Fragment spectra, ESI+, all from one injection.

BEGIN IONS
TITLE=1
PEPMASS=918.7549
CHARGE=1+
285.2214 2 C20H29O+
287.2370 2 C20H31O+
335.2587 1 C21H35O3+
337.2746 4 C21H37O3+
571.4738 2 C37H63O4+
597.4890 24 C39H65O4+
599.5045 23 C39H67O4+
619.5247 3
621.4905 17 C41H65O4+
623.5049 10 C41H67O4+
647.5024 1 C43H67O4+
883.7188 2 C59H95O5+
901.7311 16 C59H97O6+
918.7541 100 C59H100NO6+ precursor
END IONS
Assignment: Lipid: TG 56:9 (C59H96O6, [M+NH4]+). RT 584 s.

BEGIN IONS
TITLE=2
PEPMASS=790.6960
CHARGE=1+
263.2370 2 C18H31O+
491.4113 15 C31H55O4+
493.4258 52 C31H57O4+
517.4274 6 C33H57O4+
519.4419 41 C33H59O4+
521.4554 4 C33H61O4+
545.4583 16 C35H61O4+
547.4732 14 C35H63O4+
573.4894 38 C37H65O4+
575.5040 12 C37H67O4+
601.5219 13 C39H69O4+
755.6612 2
773.6669 10 C49H89O6+
790.6926 100 C49H92NO6+ precursor
END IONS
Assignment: Lipid: TG 46:3 (C49H88O6, [M+NH4]+). Sum composition; the individual chains are not resolved. RT 574 s.

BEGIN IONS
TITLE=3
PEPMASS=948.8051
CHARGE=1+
313.2546 2 C22H33O+
339.2869 2
575.5034 4 C37H67O4+
599.5059 2
601.5198 22 C39H69O4+
603.5334 8 C39H71O4+
625.5186 6 C41H69O4+
627.5355 12 C41H71O4+
649.5201 12 C43H69O4+
651.5353 9 C43H71O4+
653.5507 2 C43H73O4+
675.5353 6 C45H71O4+
931.7787 16 C61H103O6+
948.8033 100 C61H106NO6+ precursor
END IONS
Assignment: Lipid: TG 58:8 (C61H102O6, [M+NH4]+). RT 613 s.

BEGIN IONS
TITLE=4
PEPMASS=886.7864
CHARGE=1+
264.2695 2 C18H34N+
563.5060 2 C36H67O4+
575.5056 3 C37H67O4+
577.5193 2 C37H69O4+
587.5049 16 C38H67O4+
589.5223 29 C38H69O4+
591.5364 12 C38H71O4+
599.5065 21 C39H67O4+
601.5203 11 C39H69O4+
603.5389 2
613.5203 4 C40H69O4+
868.8534 13
869.7646 13 C56H101O6+
886.7918 100 C56H104NO6+ precursor
END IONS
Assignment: [M+NH4]+ of TG 53:4, C56H100O6 (rule-based lipid annotation). RT 620 s.

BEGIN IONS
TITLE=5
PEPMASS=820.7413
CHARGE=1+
237.2220 4 C16H29O+
265.2534 3
521.4571 91 C33H61O4+
523.4741 29 C33H63O4+
547.4727 81 C35H63O4+
549.4883 100 C35H65O4+
575.5043 78 C37H67O4+
577.5208 27 C37H69O4+
603.5370 32 C39H71O4+
803.7166 14 C51H95O6+
818.1242 5
820.7405 76 C51H98NO6+ precursor
END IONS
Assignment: [M+NH4]+ of TG 48:2, C51H94O6 (rule-based lipid annotation). Only the total of carbons and double bonds is known. RT 602 s.

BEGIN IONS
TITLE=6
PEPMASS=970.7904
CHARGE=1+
203.1787 1
269.2272 1
311.2372 1 C22H31O+
313.2667 1
339.2888 2 C21H39O3+
623.5037 6 C41H67O4+
625.5193 19 C41H69O4+
649.5194 12 C43H69O4+
651.5384 1
671.5040 3 C45H67O4+
673.5186 1
697.5189 3 C47H69O4+
953.7581 6 C63H101O6+
970.7881 100 C63H104NO6+ precursor
END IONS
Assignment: [M+NH4]+ of TG 60:11, C63H100O6 (rule-based lipid annotation). RT 601 s.

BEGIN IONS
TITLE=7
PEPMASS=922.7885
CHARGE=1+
269.2263 7 C20H29+
287.2373 10 C20H31O+
313.2569 12
337.2746 10 C21H37O3+
339.2896 9 C21H39O3+
575.5029 42 C37H67O4+
599.5040 7 C39H67O4+
601.5180 69 C39H69O4+
603.5339 9 C39H71O4+
623.5040 38 C41H67O4+
625.5187 53 C41H69O4+
649.5190 43 C43H69O4+
905.7608 63 C59H101O6+
922.7874 100 C59H104NO6+ precursor
END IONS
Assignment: triacylglycerol; TG 56:7; C59H100O6; [M+NH4]+. RT 608 s.

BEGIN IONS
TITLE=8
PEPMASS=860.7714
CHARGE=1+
561.4908 26 C36H65O4+
563.5059 37 C36H67O4+
565.5190 7 C36H69O4+
573.4904 9 C37H65O4+
575.5065 21 C37H67O4+
577.5219 4 C37H69O4+
587.5063 27 C38H67O4+
589.5193 9 C38H69O4+
601.5224 20 C39H69O4+
603.5353 8 C39H71O4+
825.7392 2
842.8349 3
843.7468 8 C54H99O6+
860.7731 100 C54H102NO6+ precursor
END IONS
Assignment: Lipid: TG 51:3 (C54H98O6, [M+NH4]+). Sum composition; the individual chains are not resolved. RT 618 s.

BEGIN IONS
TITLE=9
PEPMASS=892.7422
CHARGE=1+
261.2223 2 C18H29O+
337.2740 3 C21H37O3+
571.4725 4 C37H63O4+
573.4899 4 C37H65O4+
577.5187 3 C37H69O4+
593.5073 2
595.4735 24 C39H63O4+
597.4895 36 C39H65O4+
599.5050 16 C39H67O4+
619.5343 3
621.4893 2 C41H65O4+
857.7082 3
875.7159 24 C57H95O6+
892.7404 100 C57H98NO6+ precursor
END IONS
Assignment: Level 3: TG 54:8 | C57H94O6 | [M+NH4]+. RT 579 s.

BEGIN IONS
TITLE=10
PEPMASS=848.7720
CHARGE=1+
237.2207 4 C16H29O+
239.2367 4 C16H31O+
265.2525 7 C18H33O+
313.2743 4 C19H37O3+
549.4868 100 C35H65O4+
551.0267 6
551.5049 31 C35H67O4+
575.5022 86 C37H67O4+
577.0771 4
577.5173 82 C37H69O4+
603.5342 45 C39H71O4+
831.7462 22 C53H99O6+
846.0650 6
848.7711 58 C53H102NO6+ precursor
END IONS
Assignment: triacylglycerol; TG 50:2; C53H98O6; [M+NH4]+. Sum composition; the individual chains are not resolved. RT 617 s.

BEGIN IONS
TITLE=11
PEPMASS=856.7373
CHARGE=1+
535.4727 5 C34H63O4+
557.4570 2 C36H61O4+
559.4732 11 C36H63O4+
561.4888 16 C36H65O4+
563.5024 5 C36H67O4+
571.4750 3 C37H63O4+
583.4721 2 C38H63O4+
585.4898 2 C38H65O4+
597.4883 11 C39H65O4+
599.5052 9 C39H67O4+
601.5190 5 C39H69O4+
838.8044 3
839.7147 12 C54H95O6+
856.7422 100 C54H98NO6+ precursor
END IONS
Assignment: [M+NH4]+ of TG 51:5, C54H94O6 (rule-based lipid annotation). Sum composition; the individual chains are not resolved. RT 594 s.

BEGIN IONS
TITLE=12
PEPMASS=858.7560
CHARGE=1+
261.2212 3 C18H29O+
559.4739 15 C36H63O4+
561.4897 43 C36H65O4+
563.5043 29 C36H67O4+
571.4711 3 C37H63O4+
573.4901 14 C37H65O4+
575.5051 6 C37H67O4+
585.4899 14 C38H65O4+
587.5043 9 C38H67O4+
599.5044 31 C39H67O4+
601.5217 14 C39H69O4+
823.7220 3 C54H95O5+
841.7318 22 C54H97O6+
858.7560 100 C54H100NO6+ precursor
END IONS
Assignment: [M+NH4]+ of TG 51:4, C54H96O6 (rule-based lipid annotation). RT 605 s.

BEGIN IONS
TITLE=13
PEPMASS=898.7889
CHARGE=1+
261.2215 7 C18H29O+
263.2370 11 C18H31O+
337.2744 7 C21H37O3+
339.2902 10 C21H39O3+
575.5049 20 C37H67O4+
599.5027 87 C39H67O4+
601.5183 100 C39H69O4+
603.5326 59 C39H71O4+
625.5208 18 C41H69O4+
627.5377 7 C41H71O4+
863.7520 20 C57H99O5+
881.7604 99 C57H101O6+
895.9227 7
898.7869 93 C57H104NO6+ precursor
END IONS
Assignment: Level 3: TG 54:5 | C57H100O6 | [M+NH4]+. RT 612 s.

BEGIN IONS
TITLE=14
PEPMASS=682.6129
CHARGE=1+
147.1150 2
243.2090 2
279.2301 2
297.2450 12 C21H31N+•
369.3536 100 C27H45+
647.6493 2
665.4634 17
665.5876 18 C45H77O3+
682.6187 37 C45H80NO3+ precursor
END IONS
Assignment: Lipid CE 18:2;O (C45H76O3, [M+NH4]+); chains and positions are not fixed. RT 576 s.

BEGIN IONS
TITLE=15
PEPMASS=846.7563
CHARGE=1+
237.2214 5 C16H29O+
263.2372 10 C18H31O+
311.2590 4 C19H35O3+
547.4712 75 C35H63O4+
549.4871 92 C35H65O4+
573.4866 82 C37H65O4+
575.5022 100 C37H67O4+
577.5150 4
601.5180 63 C39H69O4+
603.5333 8 C39H71O4+
811.7203 8 C53H95O5+
829.7292 45 C53H97O6+
844.0589 6
846.7546 78 C53H100NO6+ precursor
END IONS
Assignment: triacylglycerol; TG 50:3; C53H96O6; [M+NH4]+. RT 605 s.

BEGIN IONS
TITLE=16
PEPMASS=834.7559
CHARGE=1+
263.2352 1
535.4727 18 C34H63O4+
537.4883 44 C34H65O4+
547.4730 6 C35H63O4+
549.4896 13 C35H65O4+
551.5034 2 C35H67O4+
561.4886 50 C36H65O4+
563.5043 21 C36H67O4+
575.5049 43 C37H67O4+
577.5199 11 C37H69O4+
589.5192 8 C38H69O4+
817.7274 2 C52H97O6+
832.0926 1
834.7565 100 C52H100NO6+ precursor
END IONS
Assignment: [M+NH4]+ of TG 49:2, C52H96O6 (rule-based lipid annotation). RT 614 s.

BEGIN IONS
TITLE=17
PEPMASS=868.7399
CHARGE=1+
261.2211 6 C18H29O+
263.2375 3 C18H31O+
311.2582 3 C19H35O3+
337.2744 3 C21H37O3+
569.4571 3 C37H61O4+
571.4736 60 C37H63O4+
573.4889 58 C37H65O4+
575.5032 3 C37H67O4+
597.4892 59 C39H65O4+
599.5049 19 C39H67O4+
833.7051 9 C55H93O5+
851.7157 60 C55H95O6+
865.9669 3
868.7409 100 C55H98NO6+ precursor
END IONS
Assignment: Level 3: TG 52:6 | C55H94O6 | [M+NH4]+. RT 584 s.

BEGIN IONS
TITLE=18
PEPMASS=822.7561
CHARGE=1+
211.2054 2
239.2372 4
265.2534 3
313.2745 2
521.4579 7 C33H61O4+
523.4719 71 C33H63O4+
547.7409 2
549.4875 100 C35H65O4+
551.5042 52 C35H67O4+
577.5189 66 C37H69O4+
605.5517 3
805.7334 6
820.1353 4
822.7566 50 C51H100NO6+ precursor
END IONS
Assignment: Lipid: TG 48:1 (C51H96O6, [M+NH4]+). Sum composition; the individual chains are not resolved. RT 617 s.

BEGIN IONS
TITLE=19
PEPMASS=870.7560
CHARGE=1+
261.2215 11 C18H29O+
263.2367 9 C18H31O+
311.2587 5 C19H35O3+
337.2743 8 C21H37O3+
571.4724 40 C37H63O4+
573.4872 90 C37H65O4+
575.5021 53 C37H67O4+
597.4878 45 C39H65O4+
599.5026 76 C39H67O4+
601.5168 23 C39H69O4+
835.7206 19 C55H95O5+
853.7285 100 C55H97O6+
867.9794 7
870.7554 87 C55H100NO6+ precursor
END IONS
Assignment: Lipid: TG 52:5 (C55H96O6, [M+NH4]+). Only the total of carbons and double bonds is known. RT 597 s.

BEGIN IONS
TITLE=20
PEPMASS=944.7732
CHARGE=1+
203.1793 2 C15H23+
269.2257 3 C20H29+
287.2356 3 C20H31O+
311.2365 2 C22H31O+
337.2735 7 C21H37O3+
597.4880 4 C39H65O4+
599.5032 25 C39H67O4+
623.5034 39 C41H67O4+
625.5212 7 C41H69O4+
645.4872 2 C43H65O4+
647.5043 15 C43H67O4+
649.5160 3 C43H69O4+
927.7438 17 C61H99O6+
944.7692 100 C61H102NO6+ precursor
END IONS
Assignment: [M+NH4]+ of TG 58:10, C61H98O6 (rule-based lipid annotation). RT 593 s.

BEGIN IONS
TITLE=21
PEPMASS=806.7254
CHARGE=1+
507.4397 13 C32H59O4+
509.4579 21 C32H61O4+
519.4429 3 C33H59O4+
521.4579 13 C33H61O4+
533.4575 12 C34H61O4+
535.4731 23 C34H63O4+
547.4733 25 C35H63O4+
549.4883 5 C35H65O4+
561.4879 22 C36H65O4+
563.5005 7 C36H67O4+
575.5043 6 C37H67O4+
589.5189 7 C38H69O4+
789.7004 2 C50H93O6+
806.7255 100 C50H96NO6+ precursor
END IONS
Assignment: Level 3: TG 47:2 | C50H92O6 | [M+NH4]+. RT 596 s.

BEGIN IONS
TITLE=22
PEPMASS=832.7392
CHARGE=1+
533.4572 5 C34H61O4+
535.4730 19 C34H63O4+
537.4893 13 C34H65O4+
547.4722 6 C35H63O4+
549.4880 3 C35H65O4+
559.4730 17 C36H63O4+
561.4904 15 C36H65O4+
563.5030 4 C36H67O4+
573.4883 18 C37H65O4+
575.5034 16 C37H67O4+
587.5021 4 C38H67O4+
589.5246 2
815.7138 6 C52H95O6+
832.7419 100 C52H98NO6+ precursor
END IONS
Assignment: [M+NH4]+ of TG 49:3, C52H94O6 (rule-based lipid annotation). RT 602 s.

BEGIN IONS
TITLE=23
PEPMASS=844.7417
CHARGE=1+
287.2375 4 C20H31O+
313.2746 4 C19H37O3+
523.4740 39 C33H63O4+
545.4587 14 C35H61O4+
547.4729 7 C35H63O4+
549.4900 9 C35H65O4+
551.5045 8 C35H67O4+
571.4744 34 C37H63O4+
573.4894 8 C37H65O4+
575.5042 10 C37H67O4+
577.5208 52 C37H69O4+
599.5047 10 C39H67O4+
827.7157 16 C53H95O6+
844.7410 100 C53H98NO6+ precursor
END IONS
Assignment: triacylglycerol; TG 50:4; C53H94O6; [M+NH4]+. RT 603 s.

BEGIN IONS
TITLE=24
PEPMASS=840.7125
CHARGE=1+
519.4425 14 C33H59O4+
521.4578 5 C33H61O4+
543.4418 11 C35H59O4+
545.4565 9 C35H61O4+
547.4716 8 C35H63O4+
569.4571 7 C37H61O4+
573.4879 13 C37H65O4+
595.4709 5 C39H63O4+
597.4878 5 C39H65O4+
599.5056 6 C39H67O4+
601.5178 3 C39H69O4+
623.5009 3 C41H67O4+
823.6853 13 C53H91O6+
840.7086 100 C53H94NO6+ precursor
END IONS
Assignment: Level 3: TG 50:6 | C53H90O6 | [M+NH4]+. RT 574 s.

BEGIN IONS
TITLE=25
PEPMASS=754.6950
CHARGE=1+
239.2395 1
453.4145 1
467.4063 4
481.4281 34 C30H57O4+
495.4437 26 C31H59O4+
509.4573 21 C32H61O4+
523.4754 5 C33H63O4+
537.4935 22
551.4982 3
551.5256 1
565.5278 3
719.7339 1
752.2776 1
754.6953 100 C46H92NO6+ precursor
END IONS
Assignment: [M+NH4]+ of TG 43:0, C46H88O6 (rule-based lipid annotation). RT 591 s.

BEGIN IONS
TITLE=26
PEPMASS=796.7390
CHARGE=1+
495.4404 9 C31H59O4+
523.4739 100 C33H63O4+
551.5062 52 C35H67O4+
579.5367 6 C37H71O4+
796.7412 84 C49H98NO6+ precursor
END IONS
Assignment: triacylglycerol; TG 46:0; C49H94O6; [M+NH4]+. RT 617 s.

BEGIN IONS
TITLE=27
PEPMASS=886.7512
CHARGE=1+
313.2748 2
573.4908 3
575.5066 94 C37H67O4+
577.5210 41 C37H69O4+
613.4846 6 C39H65O5+
851.7140 3
869.7277 29 C55H97O7+
886.7534 100 C55H100NO7+ precursor
END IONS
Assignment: Ion formula probably C55H100NO7+. RT 584 s.

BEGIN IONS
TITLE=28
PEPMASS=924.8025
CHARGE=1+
287.2370 6 C20H31O+
295.2422 5 C22H31+
313.2567 15
339.2895 11 C21H39O3+
575.5042 25 C37H67O4+
577.5182 47 C37H69O4+
601.5200 13 C39H69O4+
603.5347 51 C39H71O4+
625.5187 58 C41H69O4+
627.5350 22 C41H71O4+
651.5349 53 C43H71O4+
889.7665 6 C59H101O5+
907.7768 61 C59H103O6+
924.8032 100 C59H106NO6+ precursor
END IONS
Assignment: triacylglycerol; TG 56:6; C59H102O6; [M+NH4]+. RT 619 s.

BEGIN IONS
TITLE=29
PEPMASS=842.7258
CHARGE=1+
261.2219 6 C18H29O+
311.2583 3 C19H35O3+
543.4420 9 C35H59O4+
545.4574 58 C35H61O4+
547.4730 58 C35H63O4+
571.4736 51 C37H63O4+
573.4891 23 C37H65O4+
597.4893 42 C39H65O4+
599.5047 23 C39H67O4+
601.5208 3 C39H69O4+
807.6891 9 C53H91O5+
825.6991 50 C53H93O6+
840.0337 3
842.7242 100 C53H96NO6+ precursor
END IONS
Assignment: [M+NH4]+ of TG 50:5, C53H92O6 (rule-based lipid annotation). RT 582 s.

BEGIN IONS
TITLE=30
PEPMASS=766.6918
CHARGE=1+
313.2742 2 C19H37O3+
465.3902 2
467.4093 15 C29H55O4+
493.4261 43 C31H57O4+
495.4418 16 C31H59O4+
521.4609 14
523.4728 8 C33H63O4+
549.4871 13 C35H65O4+
551.5056 25 C35H67O4+
577.5210 11 C37H69O4+
605.5549 1
749.6651 1
766.6940 100 C47H92NO6+ precursor
END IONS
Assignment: triacylglycerol; TG 44:1; C47H88O6; [M+NH4]+. RT 589 s.

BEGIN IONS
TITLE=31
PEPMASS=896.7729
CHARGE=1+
261.2220 9 C18H29O+
263.2377 9 C18H31O+
337.2749 8 C21H37O3+
339.2905 4 C21H39O3+
573.4898 7 C37H65O4+
597.4875 54 C39H65O4+
599.5026 92 C39H67O4+
601.5170 55 C39H69O4+
603.5336 3
625.5211 7 C41H69O4+
861.7357 17 C57H97O5+
879.7443 100 C57H99O6+
893.9119 6
896.7713 97 C57H102NO6+ precursor
END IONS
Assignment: Lipid: TG 54:6 (C57H98O6, [M+NH4]+). Sum composition; the individual chains are not resolved. RT 600 s.

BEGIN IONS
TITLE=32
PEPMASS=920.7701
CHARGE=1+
269.2270 4 C20H29+
287.2376 6 C20H31O+
337.2753 9 C21H37O3+
573.4894 12 C37H65O4+
599.5041 54 C39H67O4+
601.5195 13 C39H69O4+
621.4905 6 C41H65O4+
623.5048 38 C41H67O4+
625.5212 11 C41H69O4+
647.5061 6 C43H67O4+
649.5219 8 C43H69O4+
885.7361 4 C59H97O5+
903.7477 38 C59H99O6+
920.7723 100 C59H102NO6+ precursor
END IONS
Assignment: Level 3: TG 56:8 | C59H98O6 | [M+NH4]+. Only the total of carbons and double bonds is known. RT 596 s.

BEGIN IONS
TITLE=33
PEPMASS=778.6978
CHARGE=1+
473.3311 5
479.4085 6 C30H55O4+
481.4281 9 C30H57O4+
493.4288 7
505.4263 5 C32H57O4+
507.4446 12
519.4423 9 C33H59O4+
533.4614 3
535.4738 4 C34H63O4+
547.4763 4
561.4894 12 C36H65O4+
575.5078 4
743.6195 15
778.6945 100 C48H92NO6+ precursor
END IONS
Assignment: [M+NH4]+ of TG 45:2, C48H88O6 (rule-based lipid annotation). RT 578 s.

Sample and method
Organism: Homo sapiens
Neuropathy: present
Method: reversed-phase LC-MS positive mode QTOF
Material: plasma
Clinical group: diabetic
Study: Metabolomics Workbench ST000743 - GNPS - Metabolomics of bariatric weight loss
